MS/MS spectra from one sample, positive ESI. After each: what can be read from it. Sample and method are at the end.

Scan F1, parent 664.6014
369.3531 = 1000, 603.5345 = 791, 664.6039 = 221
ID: [M+NH4]+ of CE 18:3, C45H74O2 (rule-based lipid annotation). RT = 10.5 min

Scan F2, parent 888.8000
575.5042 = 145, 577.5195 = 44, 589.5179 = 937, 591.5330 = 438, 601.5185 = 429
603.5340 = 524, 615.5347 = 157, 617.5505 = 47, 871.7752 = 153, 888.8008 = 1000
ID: Assigned ions: 603.5340 C39H71O4+, 601.5185 C39H69O4+, 589.5179 C38H69O4+. Level 3: TG 53:3 | C56H102O6 | [M+NH4]+. RT = 10.5 min

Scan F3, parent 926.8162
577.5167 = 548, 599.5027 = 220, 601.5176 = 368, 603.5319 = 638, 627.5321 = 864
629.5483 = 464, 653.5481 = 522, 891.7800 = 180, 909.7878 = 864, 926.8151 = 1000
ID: Main product ions: 601.5176 C39H69O4+, 599.5027 C39H67O4+. Lipid: TG 56:5 (C59H104O6, [M+NH4]+). RT = 10.5 min

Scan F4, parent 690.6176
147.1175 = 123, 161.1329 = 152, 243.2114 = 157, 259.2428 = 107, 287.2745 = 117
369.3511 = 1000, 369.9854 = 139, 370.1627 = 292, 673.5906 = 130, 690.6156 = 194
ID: Fragment formulas: 673.5906 C47H77O2+, 369.3511 C27H45+, 287.2745 C21H35+, 243.2114 C18H27+, 161.1329 C12H17+, 147.1175 C11H15+. cholesteryl ester; CE 20:4; C47H76O2; [M+NH4]+. The chain is known only by its carbons and double bonds. RT = 10.5 min

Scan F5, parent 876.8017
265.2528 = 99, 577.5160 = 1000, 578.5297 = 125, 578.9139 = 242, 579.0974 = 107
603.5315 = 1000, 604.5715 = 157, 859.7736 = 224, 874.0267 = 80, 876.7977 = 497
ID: Assigned ions: 859.7736 C55H103O6+, 604.5715 C39H74NO3+, 265.2528 C18H33O+. Level 3: TG 52:2 | C55H102O6 | [M+NH4]+. RT = 10.5 min

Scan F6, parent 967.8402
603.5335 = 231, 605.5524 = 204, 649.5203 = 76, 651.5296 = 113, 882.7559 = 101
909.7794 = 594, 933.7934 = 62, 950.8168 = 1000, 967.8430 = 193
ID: Composition C61H111N2O6+; not identified further. This ion alone may not settle the call. (p = 0.95). RT = 10.5 min

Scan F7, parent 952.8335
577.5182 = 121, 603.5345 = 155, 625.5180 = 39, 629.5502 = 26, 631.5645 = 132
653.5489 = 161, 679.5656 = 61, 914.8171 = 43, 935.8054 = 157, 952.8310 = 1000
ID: Fragment formulas: 935.8054 C61H107O6+, 653.5489 C43H73O4+, 631.5645 C41H75O4+, 603.5345 C39H71O4+. Composition C61H110NO6+; not identified further. (p = 1.00). RT = 10.6 min

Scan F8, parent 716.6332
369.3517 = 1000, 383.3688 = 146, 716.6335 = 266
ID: Main product ions: 383.3688 C28H47+, 369.3517 C27H45+. Lipid: CE 22:5 (C49H78O2, [M+NH4]+). RT = 10.6 min

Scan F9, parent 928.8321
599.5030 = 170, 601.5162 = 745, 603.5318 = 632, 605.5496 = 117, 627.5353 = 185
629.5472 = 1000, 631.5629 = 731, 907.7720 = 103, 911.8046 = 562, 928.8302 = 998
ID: triacylglycerol; TG 56:4; C59H106O6; [M+NH4]+. RT = 10.7 min

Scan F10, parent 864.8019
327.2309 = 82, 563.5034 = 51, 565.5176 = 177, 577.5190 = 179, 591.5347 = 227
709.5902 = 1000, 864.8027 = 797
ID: Fragment formulas: 591.5347 C38H71O4+, 577.5190 C37H69O4+, 565.5176 C36H69O4+. Lipid: TG 51:1 (C54H102O6, [M+NH4]+). RT = 10.7 min

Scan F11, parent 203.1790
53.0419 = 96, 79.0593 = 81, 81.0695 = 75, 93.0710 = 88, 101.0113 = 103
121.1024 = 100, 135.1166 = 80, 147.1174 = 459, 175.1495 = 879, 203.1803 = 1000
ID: Peaks explained: 175.1495 C13H19+, 147.1174 C11H15+, 135.1166 C10H15+, 121.1024 C9H13+, 93.0710 C7H9+, 81.0695 C6H9+. Composition C15H23+; not identified further. (p = 1.00). RT = 10.7 min

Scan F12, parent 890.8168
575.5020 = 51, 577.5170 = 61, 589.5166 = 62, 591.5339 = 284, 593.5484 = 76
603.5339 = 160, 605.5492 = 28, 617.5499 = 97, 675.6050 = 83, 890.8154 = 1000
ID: Fragment formulas: 617.5499 C40H73O4+, 603.5339 C39H71O4+, 591.5339 C38H71O4+. [M+NH4]+ of TG 53:2, C56H104O6 (rule-based lipid annotation). Sum composition; the individual chains are not resolved. RT = 10.7 min

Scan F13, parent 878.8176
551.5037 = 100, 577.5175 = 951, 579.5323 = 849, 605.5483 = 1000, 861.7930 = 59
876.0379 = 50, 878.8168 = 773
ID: Lipid: TG 52:1 (C55H104O6, [M+NH4]+). RT = 10.8 min

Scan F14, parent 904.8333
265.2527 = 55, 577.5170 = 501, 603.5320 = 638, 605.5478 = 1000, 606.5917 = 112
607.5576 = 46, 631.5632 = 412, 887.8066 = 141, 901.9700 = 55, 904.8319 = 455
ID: Main product ions: 887.8066 C57H107O6+, 265.2527 C18H33O+. Lipid: TG 54:2 (C57H106O6, [M+NH4]+). RT = 10.8 min

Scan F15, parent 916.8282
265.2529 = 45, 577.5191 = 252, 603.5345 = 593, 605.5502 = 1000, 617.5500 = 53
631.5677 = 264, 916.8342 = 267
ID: Fragments: 631.5677 C41H75O4+, 617.5500 C40H73O4+, 605.5502 C39H73O4+, 603.5345 C39H71O4+, 577.5191 C37H69O4+, 265.2529 C18H33O+. Lipid: TG 55:3 (C58H106O6, [M+NH4]+). RT = 10.8 min

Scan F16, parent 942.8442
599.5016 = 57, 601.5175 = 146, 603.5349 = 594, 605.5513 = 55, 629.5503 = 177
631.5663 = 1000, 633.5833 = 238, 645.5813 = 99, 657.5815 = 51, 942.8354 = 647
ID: Assigned ions: 645.5813 C42H77O4+, 633.5833 C41H77O4+, 631.5663 C41H75O4+, 629.5503 C41H73O4+, 603.5349 C39H71O4+, 601.5175 C39H69O4+. triacylglycerol; TG 57:4; C60H108O6; [M+NH4]+. RT = 10.8 min

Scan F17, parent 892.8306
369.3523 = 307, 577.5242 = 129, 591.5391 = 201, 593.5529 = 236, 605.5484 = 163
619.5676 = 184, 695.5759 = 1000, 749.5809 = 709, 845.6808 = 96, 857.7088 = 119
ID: Fragments: 593.5529 C38H73O4+, 591.5391 C38H71O4+, 369.3523 C27H45+. [M+NH4]+ of TG 53:1, C56H106O6 (rule-based lipid annotation). RT = 11.0 min

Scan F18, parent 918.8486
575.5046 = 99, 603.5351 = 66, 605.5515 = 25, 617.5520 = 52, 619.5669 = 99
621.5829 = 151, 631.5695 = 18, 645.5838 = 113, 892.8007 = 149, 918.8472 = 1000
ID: Fragments: 645.5838 C42H77O4+, 621.5829 C40H77O4+, 619.5669 C40H75O4+. Level 3: TG 55:2 | C58H108O6 | [M+NH4]+. RT = 11.0 min

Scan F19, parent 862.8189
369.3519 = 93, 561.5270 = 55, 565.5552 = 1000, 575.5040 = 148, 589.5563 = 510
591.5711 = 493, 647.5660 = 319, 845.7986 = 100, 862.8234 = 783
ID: Main product ions: 845.7986 C55H105O5+, 591.5711 C39H75O3+, 589.5563 C39H73O3+, 565.5552 C37H73O3+. Best ion formula, uncertain: C55H108NO5+. RT = 11.0 min

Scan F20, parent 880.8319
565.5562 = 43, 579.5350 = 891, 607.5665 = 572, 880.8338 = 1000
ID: Peaks explained: 607.5665 C39H75O4+, 579.5350 C37H71O4+, 565.5562 C37H73O3+. [M+NH4]+ of TG 52:0, C55H106O6 (rule-based lipid annotation). RT = 11.0 min

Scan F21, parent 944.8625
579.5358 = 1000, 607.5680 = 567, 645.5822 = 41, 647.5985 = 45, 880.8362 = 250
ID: Peaks explained: 880.8362 C55H110NO6+, 647.5985 C42H79O4+, 607.5680 C39H75O4+, 579.5358 C37H71O4+. Composition C60H114NO6+; not identified further. (p = 0.95). RT = 11.0 min

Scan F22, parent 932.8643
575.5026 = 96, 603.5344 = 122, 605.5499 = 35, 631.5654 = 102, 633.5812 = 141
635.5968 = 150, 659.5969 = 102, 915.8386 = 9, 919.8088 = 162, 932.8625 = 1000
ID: Fragments: 659.5969 C43H79O4+, 635.5968 C41H79O4+, 633.5812 C41H77O4+, 603.5344 C39H71O4+. Lipid: TG 56:2 (C59H110O6, [M+NH4]+). RT = 11.1 min

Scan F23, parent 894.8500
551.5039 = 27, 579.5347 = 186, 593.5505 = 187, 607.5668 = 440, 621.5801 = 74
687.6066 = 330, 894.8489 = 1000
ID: Main product ions: 607.5668 C39H75O4+, 593.5505 C38H73O4+, 579.5347 C37H71O4+. [M+NH4]+ of TG 53:0, C56H108O6 (rule-based lipid annotation). Only the total of carbons and double bonds is known. RT = 11.1 min

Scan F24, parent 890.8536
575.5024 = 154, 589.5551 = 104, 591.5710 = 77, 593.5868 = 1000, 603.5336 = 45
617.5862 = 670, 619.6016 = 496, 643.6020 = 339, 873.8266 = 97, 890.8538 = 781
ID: Fragment formulas: 619.6016 C41H79O3+, 617.5862 C41H77O3+, 593.5868 C39H77O3+. Best ion formula, uncertain: C57H112NO5+. RT = 11.2 min

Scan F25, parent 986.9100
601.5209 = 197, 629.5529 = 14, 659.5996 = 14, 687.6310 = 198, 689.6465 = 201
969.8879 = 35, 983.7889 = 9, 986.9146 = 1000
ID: Main product ions: 969.8879 C63H117O6+, 689.6465 C45H85O4+, 687.6310 C45H83O4+, 659.5996 C43H79O4+, 629.5529 C41H73O4+, 601.5209 C39H69O4+. Level 3: TG 60:3 | C63H116O6 | [M+NH4]+. RT = 11.3 min

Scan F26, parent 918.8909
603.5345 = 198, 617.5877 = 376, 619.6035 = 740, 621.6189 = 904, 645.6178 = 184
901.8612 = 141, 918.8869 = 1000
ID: Fragment formulas: 645.6178 C43H81O3+, 621.6189 C41H81O3+, 619.6035 C41H79O3+, 617.5877 C41H77O3+. Best ion formula, uncertain: C59H116NO5+. RT = 11.5 min

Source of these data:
Organism: Mus musculus
Study design: Agouti mouse dams were fed control, Mediterranean or western diets before and during pregnancy and lactation. Plasma lipidomics of offspring at about 10 months of age tests whether prenatal diet changes lipid composition and metabolic risk.
Sample metadata: material: plasma; time: 10.5 months of age; method: QTOF positive mode; treatment: control diet (maternal)
Data set: Metabolomics Workbench ST000779 - GNPS - Lipidomics pilot project for mice exposure to bisphenol A and high fat diets
Tags: Metabolomics Workbench, ST000779, MS analysis
Repository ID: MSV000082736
